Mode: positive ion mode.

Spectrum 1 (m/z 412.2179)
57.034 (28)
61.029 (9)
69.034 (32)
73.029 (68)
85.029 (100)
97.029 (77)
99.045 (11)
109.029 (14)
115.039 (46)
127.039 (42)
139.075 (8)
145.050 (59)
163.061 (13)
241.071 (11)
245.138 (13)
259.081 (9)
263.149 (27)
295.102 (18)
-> [M+NH4]+ of C17H30O10: 3-Hexenylvicianoside, CCC=CCCOC1OC(COC2OCC(O)C(O)C2O)C(O)C(O)C1O, or an isomer much like it. Class: Fatty Acyls. Confidence 0.94.
Annotated peaks: 57.034: C3H5O+; 61.029: C2H5O2+; 69.034: C4H5O+; 73.029: C3H5O2+; 85.029: C4H5O2+; 97.029: C5H5O2+; 99.045: C5H7O2+; 109.029: C6H5O2+; 115.039: C5H7O3+; 127.039: C6H7O3+; 139.075: C8H11O2+; 145.050: C6H9O4+; 163.061: C6H11O5+; 245.138: C12H21O5+; 263.149: C12H23O6+; 295.102: C11H19O9+
Structure candidates for C17H30O10 [M+NH4]+, most likely first: 3-Hexenylvicianoside, CCC=CCCOC1OC(COC2OCC(O)C(O)C2O)C(O)C(O)C1O 0.20; not listed 0.80

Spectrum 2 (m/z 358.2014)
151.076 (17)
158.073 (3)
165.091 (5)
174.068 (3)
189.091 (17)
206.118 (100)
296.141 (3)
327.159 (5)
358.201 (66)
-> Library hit: Laudanosine; C21H27NO4; [M+H]+; COc1ccc(CC2c3cc(OC)c(OC)cc3CCN2C)cc1OC. Compound class: Isoquinolines and derivatives. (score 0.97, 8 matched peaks).
Annotated peaks: 151.076: C9H11O2+; 165.091: C10H13O2+; 189.091: C12H13O2+; 206.118: C12H16NO2+; 327.159: C20H23O4+ (CH5N lost); 358.201: precursor

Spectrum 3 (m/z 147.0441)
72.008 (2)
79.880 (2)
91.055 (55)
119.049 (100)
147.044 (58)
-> Composition C9H7O2+; not identified further. Confidence 1.00.
Annotated peaks: 91.055: C7H7+ (C2O2 lost); 119.049: C8H7O+ (CO lost); 147.044: precursor

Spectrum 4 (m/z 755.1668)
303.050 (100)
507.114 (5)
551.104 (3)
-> Best ion formula, uncertain: C32H35O21+. Confidence 0.88.
Annotated peaks: 303.050: C15H11O7+; 507.114: C23H23O13+

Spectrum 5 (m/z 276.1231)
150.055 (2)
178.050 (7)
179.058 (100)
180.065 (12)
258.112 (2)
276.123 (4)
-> Ion C15H18NO4+, likely [M+H]+ of C15H17NO4; structure open. Confidence 0.78.
Annotated peaks: 178.050: C9H8NO3+ (C6H10O lost); 179.058: C9H9NO3+•; 180.065: C9H10NO3+ (C6H8O lost); 276.123: precursor

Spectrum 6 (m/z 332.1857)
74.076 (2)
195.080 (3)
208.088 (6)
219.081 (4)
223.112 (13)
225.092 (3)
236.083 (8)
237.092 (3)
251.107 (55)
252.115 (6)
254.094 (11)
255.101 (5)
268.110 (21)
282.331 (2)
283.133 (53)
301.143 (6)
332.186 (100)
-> Composition C19H26NO4+; not identified further. Confidence 0.96.
Annotated peaks: 219.081: C16H11O+; 223.112: C16H15O+; 236.083: C16H12O2+•; 237.092: C16H13O2+ (C3H13NO2 lost); 251.107: C17H15O2+ (C2H11NO2 lost); 252.115: C17H16O2+•; 254.094: C16H14O3+•; 255.101: C16H15O3+ (C3H11NO lost); 268.110: C17H16O3+•; 283.133: C18H19O3+ (CH7NO lost); 332.186: precursor

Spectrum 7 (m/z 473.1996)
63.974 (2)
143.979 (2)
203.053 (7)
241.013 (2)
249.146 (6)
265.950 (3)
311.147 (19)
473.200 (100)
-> Ion C20H34NaO11+, likely [M+Na]+ of C20H34O11; structure open. Confidence 0.95.
Annotated peaks: 203.053: C6H12NaO6+; 249.146: C13H22NaO3+; 311.147: C14H24NaO6+; 473.200: precursor

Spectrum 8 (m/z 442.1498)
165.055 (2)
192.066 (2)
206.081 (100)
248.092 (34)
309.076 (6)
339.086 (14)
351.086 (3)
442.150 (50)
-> Best ion formula, uncertain: C23H24NO8+. Confidence 0.76.
Annotated peaks: 206.081: C11H12NO3+; 248.092: C13H14NO4+; 309.076: C18H13O5+; 339.086: C19H15O6+; 442.150: precursor

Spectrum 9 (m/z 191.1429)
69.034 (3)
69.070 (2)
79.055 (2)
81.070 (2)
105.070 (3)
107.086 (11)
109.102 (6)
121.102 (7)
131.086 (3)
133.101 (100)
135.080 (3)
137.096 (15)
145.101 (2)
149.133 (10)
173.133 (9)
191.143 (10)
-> Composition C13H19O+; not identified further. Confidence 1.00.
Annotated peaks: 107.086: C8H11+ (C5H8O lost); 109.102: C8H13+ (C5H6O lost); 121.102: C9H13+ (C4H6O lost); 133.101: C10H13+ (C3H6O lost); 137.096: C9H13O+ (C4H6 lost); 149.133: C11H17+ (C2H2O lost); 173.133: C13H17+ (H2O lost); 191.143: precursor

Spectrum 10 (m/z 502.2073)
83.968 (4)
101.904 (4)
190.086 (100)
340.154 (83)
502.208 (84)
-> Composition C26H32NO9+; not identified further. Confidence 0.91.
Annotated peaks: 190.086: C11H12NO2+; 340.154: C20H22NO4+; 502.208: precursor
Structure candidates for C26H32NO9 [M]+, most likely first: COc1ccc2c(c1OC1OC(CO)C(O)C(O)C1O)C[N+]1(C)CCc3cc4c(cc3C1C2)OCO4 0.30; COc1c(OC2OC(CO)C(O)C(O)C2O)ccc2c1C[N+]1(C)CCc3cc4c(cc3C1C2)OCO4 0.04; not listed 0.66

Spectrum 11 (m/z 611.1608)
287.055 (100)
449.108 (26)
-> Composition C27H31O16+; not identified further. Class: Flavonoids. Confidence 1.00.
Annotated peaks: 287.055: C15H11O6+; 449.108: C21H21O11+

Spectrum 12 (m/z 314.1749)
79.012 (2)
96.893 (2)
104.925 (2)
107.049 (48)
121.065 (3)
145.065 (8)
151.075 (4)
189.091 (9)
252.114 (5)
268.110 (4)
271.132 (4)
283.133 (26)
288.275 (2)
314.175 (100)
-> C19H23NO3, seen as [M+H]+. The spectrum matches Armepavine, COc1cc2c(cc1OC)C(Cc1ccc(O)cc1)N(C)CC2 (MSI level 2). No standard was run, so an isomer is possible. Compound class: Organoheterocyclic compounds > Isoquinolines and derivatives. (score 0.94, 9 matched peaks).
Annotated peaks: 107.049: C7H7O+ hydroxybenzyl; 121.065: C8H9O+ methoxybenzyl; 145.065: C10H9O+; 151.075: C9H11O2+; 189.091: C12H13O2+; 283.133: C18H19O3+ (CH5N lost); 314.175: precursor

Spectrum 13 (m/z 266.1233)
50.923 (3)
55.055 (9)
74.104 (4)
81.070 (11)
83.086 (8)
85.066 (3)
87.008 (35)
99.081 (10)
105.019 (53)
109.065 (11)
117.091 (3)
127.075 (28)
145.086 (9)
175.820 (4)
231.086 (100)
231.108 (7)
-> Ion C10H20NO7+, likely [M+NH4]+ of C10H16O7; structure open. Confidence 0.98.
Annotated peaks: 55.055: C4H7+; 81.070: C6H9+; 83.086: C6H11+; 87.008: C3H3O3+; 99.081: C6H11O+; 105.019: C3H5O4+; 109.065: C7H9O+; 127.075: C7H11O2+; 145.086: C7H13O3+; 231.086: C10H15O6+ (H2O + NH3 lost)

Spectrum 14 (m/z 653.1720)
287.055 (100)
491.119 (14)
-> Ion C29H33O17+, likely [M]+ of C29H33O17; structure open. Class: Flavonoids. Confidence 0.97.
Annotated peaks: 287.055: C15H11O6+; 491.119: C23H23O12+
Structure candidates for C29H33O17 [M]+, most likely first: CC(=O)OCC1OC(Oc2cc(O)cc3[o+]c(-c4ccc(O)c(O)c4)c(OC4OC(CO)C(O)C(O)C4O)cc23)C(O)C(O)C1O 0.13; Cyanidin 3-(6''-acetylglucoside)-5-glucoside, CC(=O)OCC1OC(Oc2cc3c(OC4OC(CO)C(O)C(O)C4O)cc(O)cc3[o+]c2-c2ccc(O)c(O)c2)C(O)C(O)C1O 0.04; not listed 0.83

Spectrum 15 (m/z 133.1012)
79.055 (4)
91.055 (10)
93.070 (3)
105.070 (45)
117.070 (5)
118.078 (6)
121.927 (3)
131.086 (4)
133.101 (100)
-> Composition C10H13+; not identified further. Confidence 1.00.
Annotated peaks: 79.055: C6H7+ (C4H6 lost); 91.055: C7H7+ (C3H6 lost); 93.070: C7H9+ (C3H4 lost); 105.070: C8H9+ (C2H4 lost); 117.070: C9H9+ (CH4 lost); 118.078: C9H10+•; 133.101: precursor

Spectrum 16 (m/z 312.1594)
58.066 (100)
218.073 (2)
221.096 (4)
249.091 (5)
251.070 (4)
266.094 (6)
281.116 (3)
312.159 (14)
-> Ion C19H22NO3+, likely [M+H]+ of C19H21NO3; structure open. Confidence 0.99.
Annotated peaks: 58.066: C3H8N+; 249.091: C17H13O2+ (C2H9NO lost); 312.159: precursor
Structure candidates for C19H21NO3 [M+H]+, most likely first: Thebaine, COC1=CC=C2C3Cc4ccc(OC)c5c4C2(CCN3C)C1O5 0.32; COC1=CC=C2C3Cc4cc(OC)cc5c4C2(CCN3C)C1O5 0.06; COC1=CC=C2C3Cc4ccc(O)c5c4C2(CCN3C)C(C1)O5 0.04; COC1=CC23CCN(C)C(Cc4ccc(OC)cc42)C3=CC1=O (in silico) 0.04; not listed 0.54

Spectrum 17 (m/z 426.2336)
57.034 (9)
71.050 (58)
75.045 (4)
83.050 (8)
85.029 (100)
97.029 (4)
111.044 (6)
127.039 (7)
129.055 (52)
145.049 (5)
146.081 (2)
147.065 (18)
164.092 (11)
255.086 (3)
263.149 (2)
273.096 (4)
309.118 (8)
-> Ion C18H36NO10+, likely [M+NH4]+ of C18H32O10; structure open. Confidence 0.99.
Annotated peaks: 57.034: C3H5O+; 71.050: C4H7O+; 75.045: C3H7O2+; 83.050: C5H7O+; 85.029: C4H5O2+; 97.029: C5H5O2+; 111.044: C6H7O2+; 127.039: C6H7O3+; 129.055: C6H9O3+; 145.049: C6H9O4+; 147.065: C6H11O4+; 164.092: C6H14NO4+; 309.118: C12H21O9+
Structure candidates for C18H32O10 [M+NH4]+, most likely first: CCC=CCCOC1OC(COC2OC(C)C(O)C(O)C2O)C(O)C(O)C1O 0.17; not listed 0.83

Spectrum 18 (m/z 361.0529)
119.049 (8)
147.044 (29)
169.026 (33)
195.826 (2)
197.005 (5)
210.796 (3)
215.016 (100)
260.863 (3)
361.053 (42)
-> Ion C15H14NaO9+, likely [M+Na]+ of C15H14O9; structure open. Confidence 0.97.
Annotated peaks: 119.049: C8H7O+; 147.044: C9H7O2+; 169.026: C9H6NaO2+; 197.005: C6H6NaO6+; 215.016: C6H8NaO7+; 361.053: precursor
Structure candidates for C15H14O9 [M+Na]+, most likely first: 2-O-acetyl-trans-coutaric acid, CC(=O)OC(C(=O)O)C(OC(=O)C=Cc1ccc(O)cc1)C(=O)O 0.10; O=C(O)CC(C(=O)O)C(OC(=O)C=Cc1ccc(O)cc1)C(=O)O 0.07; O=C(O)CC(CC(=O)O)(OC(=O)C=Cc1ccc(O)cc1)C(=O)O (in silico) 0.04; not listed 0.79

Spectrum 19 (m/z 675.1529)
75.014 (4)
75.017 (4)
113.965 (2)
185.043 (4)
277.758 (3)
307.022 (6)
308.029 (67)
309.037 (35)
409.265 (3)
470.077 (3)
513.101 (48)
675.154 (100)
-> Ion C29H32NaO17+, likely [M+Na]+ of C29H32O17; structure open. Class: Flavonoids. Confidence 0.90.
Annotated peaks: 185.043: C6H10NaO5+; 307.022: C15H8NaO6+; 308.029: C15H9NaO6+•; 309.037: C15H10NaO6+; 513.101: C23H22NaO12+; 675.154: precursor
Structure candidates for C29H32O17 [M+Na]+, most likely first: CC(=O)OCC1OC(Oc2c(-c3ccc(O)cc3)oc3cc(OC4OC(CO)C(O)C(O)C4O)cc(O)c3c2=O)C(O)C(O)C1O 0.08; CC(=O)OCC1OC(Oc2c(OC3OC(CO)C(O)C(O)C3O)cc3oc(-c4ccc(O)cc4)cc(=O)c3c2O)C(O)C(O)C1O (in silico) 0.04; not listed 0.88

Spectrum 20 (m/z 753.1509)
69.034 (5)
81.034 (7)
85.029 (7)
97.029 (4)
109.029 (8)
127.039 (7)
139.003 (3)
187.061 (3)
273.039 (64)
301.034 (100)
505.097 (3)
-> Formula only (level 4): C32H32O21, [M+H]+.
Annotated peaks: 69.034: C4H5O+; 81.034: C5H5O+; 85.029: C4H5O2+; 97.029: C5H5O2+; 109.029: C6H5O2+; 127.039: C6H7O3+; 273.039: C14H9O6+; 301.034: C15H9O7+

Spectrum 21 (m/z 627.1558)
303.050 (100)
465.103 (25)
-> Composition C27H31O17+; not identified further. Confidence 1.00.
Annotated peaks: 303.050: C15H11O7+; 465.103: C21H21O12+
Structure candidates for C27H30O17 [M+H]+, most likely first: q-Gal-glu, O=c1c(OC2OC(CO)C(O)C(O)C2O)c(-c2ccc(O)c(O)c2)oc2cc(OC3OC(CO)C(O)C(O)C3O)cc(O)c12 0.12; not listed 0.88

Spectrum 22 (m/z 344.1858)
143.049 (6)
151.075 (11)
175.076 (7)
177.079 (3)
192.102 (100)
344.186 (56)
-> Composition C20H26NO4+; not identified further. Class: Isoquinolines and derivatives. Confidence 1.00.
Annotated peaks: 143.049: C10H7O+; 151.075: C9H11O2+; 175.076: C11H11O2+; 192.102: C11H14NO2+; 344.186: precursor

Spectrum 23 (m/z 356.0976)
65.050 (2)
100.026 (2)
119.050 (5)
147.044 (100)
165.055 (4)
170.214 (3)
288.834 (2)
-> Composition C15H18NO9+; not identified further. Confidence 0.96.
Annotated peaks: 119.050: C8H7O+; 147.044: C9H7O2+

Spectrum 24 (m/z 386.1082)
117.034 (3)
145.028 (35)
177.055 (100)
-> Best ion formula, uncertain: C16H20NO10+. Confidence 0.86.
Annotated peaks: 145.028: C9H5O2+; 177.055: C10H9O3+

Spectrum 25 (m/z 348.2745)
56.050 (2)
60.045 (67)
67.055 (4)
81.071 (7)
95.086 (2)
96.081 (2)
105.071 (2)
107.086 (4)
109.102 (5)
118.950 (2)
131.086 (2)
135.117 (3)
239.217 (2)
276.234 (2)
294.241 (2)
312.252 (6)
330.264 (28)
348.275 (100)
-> Ion C18H38NO5+, likely [M+H]+ of C18H37NO5; structure open. Confidence 0.97.
Annotated peaks: 60.045: C2H6NO+; 67.055: C5H7+; 81.071: C6H9+; 107.086: C8H11+; 109.102: C8H13+; 135.117: C10H15+; 330.264: C18H36NO4+ (H2O lost); 348.275: precursor

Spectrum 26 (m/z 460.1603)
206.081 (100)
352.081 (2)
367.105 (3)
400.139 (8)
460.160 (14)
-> Composition C23H26NO9+; not identified further. Confidence 0.91.
Annotated peaks: 206.081: C11H12NO3+; 460.160: precursor

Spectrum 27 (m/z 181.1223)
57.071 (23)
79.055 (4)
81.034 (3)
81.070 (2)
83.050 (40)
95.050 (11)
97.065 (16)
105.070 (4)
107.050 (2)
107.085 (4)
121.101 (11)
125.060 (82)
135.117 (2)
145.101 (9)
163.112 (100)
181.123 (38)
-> Ion C11H17O2+, likely [M+H]+ of C11H16O2; structure open. Confidence 0.95.
Annotated peaks: 57.071: C4H9+; 83.050: C5H7O+ (C6H10O lost); 95.050: C6H7O+ (C5H10O lost); 97.065: C6H9O+ (C5H8O lost); 107.085: C8H11+ (C3H6O2 lost); 121.101: C9H13+ (C2H4O2 lost); 125.060: C7H9O2+ (C4H8 lost); 145.101: C11H13+ (2 H2O lost); 163.112: C11H15O+ (H2O lost); 181.123: precursor
Structure candidates for C11H16O2 [M+H]+, most likely first: 3-methyl-1-(7-oxabicyclo[2.2.1]heptan-2-yl)but-2-en-1-one, CC(C)=CC(=O)C1CC2CCC1O2 0.10; 2,2-dimethyl-5,6,7,8-tetrahydro-3H-chromen-4-one, CC1(C)CC(=O)C2=C(CCCC2)O1 0.06; CC(C)=CC(=O)CC1CCCC1=O (in silico) 0.03; not listed 0.81

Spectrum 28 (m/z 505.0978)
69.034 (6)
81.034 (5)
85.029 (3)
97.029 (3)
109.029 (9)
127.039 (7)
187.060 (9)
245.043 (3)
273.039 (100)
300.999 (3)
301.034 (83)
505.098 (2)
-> Composition C23H21O13+; not identified further. Confidence 0.98.
Annotated peaks: 69.034: C4H5O+; 81.034: C5H5O+; 109.029: C6H5O2+; 127.039: C6H7O3+; 187.060: C8H11O5+; 273.039: C14H9O6+; 301.034: C15H9O7+; 505.098: precursor

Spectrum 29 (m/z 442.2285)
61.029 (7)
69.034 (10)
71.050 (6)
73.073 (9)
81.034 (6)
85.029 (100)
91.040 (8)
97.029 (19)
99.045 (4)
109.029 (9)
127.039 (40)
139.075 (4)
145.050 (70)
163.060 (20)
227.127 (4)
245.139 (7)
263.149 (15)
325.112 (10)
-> Ion C18H36NO11+, likely [M+NH4]+ of C18H32O11; structure open. Confidence 0.98.
Annotated peaks: 61.029: C2H5O2+; 69.034: C4H5O+; 71.050: C4H7O+; 81.034: C5H5O+; 85.029: C4H5O2+; 91.040: C3H7O3+; 97.029: C5H5O2+; 99.045: C5H7O2+; 109.029: C6H5O2+; 127.039: C6H7O3+; 139.075: C8H11O2+; 145.050: C6H9O4+; 163.060: C6H11O5+; 245.139: C12H21O5+; 263.149: C12H23O6+
